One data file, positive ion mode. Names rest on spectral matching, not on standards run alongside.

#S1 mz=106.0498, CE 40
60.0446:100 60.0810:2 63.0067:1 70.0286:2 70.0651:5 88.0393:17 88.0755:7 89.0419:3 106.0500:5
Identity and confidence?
Composition C3H8NO3+; not identified further. RT 591 s.
Annotated peaks: 60.0446 C2H6NO+ (loss of CH2O2); 88.0393 C3H6NO2+ (loss of H2O); 106.0500 C3H8NO3+ precursor

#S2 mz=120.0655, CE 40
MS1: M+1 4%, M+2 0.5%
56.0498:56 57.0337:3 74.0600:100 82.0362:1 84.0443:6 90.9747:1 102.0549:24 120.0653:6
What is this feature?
C4H10NO3+; most likely C4H9NO3 as [M+H]+. No structure assigned. RT 593 s.
Possible structures for C4H9NO3 [M+H]+ (probability): 16% threonine, CC(O)C(N)C(=O)O; 84% other
Annotated peaks: 56.0498 C3H6N+ (loss of CH2O2 + H2O); 74.0600 C3H8NO+ (loss of CH2O2); 84.0443 C4H6NO+ (loss of 2 H2O); 102.0549 C4H8NO2+ (loss of H2O); 120.0653 C4H10NO3+ precursor

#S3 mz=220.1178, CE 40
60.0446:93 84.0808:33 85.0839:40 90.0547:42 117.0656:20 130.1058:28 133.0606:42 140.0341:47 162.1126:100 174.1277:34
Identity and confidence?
Composition C9H18NO5+; not identified further. RT 597 s.
Annotated peaks: 60.0446 C2H6NO+ (loss of C7H12O4); 84.0808 C5H10N+ (loss of C4H8O5); 90.0547 C3H8NO2+ (loss of C6H10O3); 140.0341 C6H6NO3+ (loss of C3H12O2); 162.1126 C7H16NO3+ (loss of C2H2O2)

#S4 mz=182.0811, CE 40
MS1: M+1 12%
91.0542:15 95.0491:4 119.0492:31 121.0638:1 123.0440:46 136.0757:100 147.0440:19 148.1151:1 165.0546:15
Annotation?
Neutral formula C9H11NO3 ([M+H]+); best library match Tyrosine, SMILES c1cc(CC(N)C(=O)O)ccc1O. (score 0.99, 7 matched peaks). RT 591 s.
Annotated peaks: 91.0542 C7H7+ (loss of C2H5NO3); 95.0491 C6H7O+ (loss of C3H5NO2); 119.0492 C8H7O+ (loss of CH5NO2); 123.0440 C7H7O2+ (loss of C2H5NO); 136.0757 C8H10NO+ (loss of CH2O2); 147.0440 C9H7O2+ (loss of H2O + NH3); 165.0546 C9H9O3+ (loss of NH3)

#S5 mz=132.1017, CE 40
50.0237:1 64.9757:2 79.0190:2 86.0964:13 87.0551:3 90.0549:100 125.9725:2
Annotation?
C6H14NO2+; most likely C6H13NO2 as [M+H]+. No structure assigned. Likely class: Carboxylic acids and derivatives. RT 595 s.
Possible structures for C6H13NO2 [M+H]+ (probability): 5% 2-(propan-2-ylamino)propanoic acid, CC(C)NC(C)C(=O)O; 5% Leucine, CC(C)CC(N)C(=O)O; 90% other
Annotated peaks: 86.0964 C5H12N+ (loss of CH2O2); 90.0549 C3H8NO2+ (loss of C3H6)

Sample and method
Species named by the depositors: Homo sapiens
Mass spectrometer: Thermo Q Exactive Plus Orbitrap
Preparation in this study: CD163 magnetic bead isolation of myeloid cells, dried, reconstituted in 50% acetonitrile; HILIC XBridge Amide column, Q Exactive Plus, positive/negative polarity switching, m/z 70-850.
Run details: chromatography: HILIC; Water''s Xbridge amide (100 x 3mm, 3.5 um); material: Brain
Title: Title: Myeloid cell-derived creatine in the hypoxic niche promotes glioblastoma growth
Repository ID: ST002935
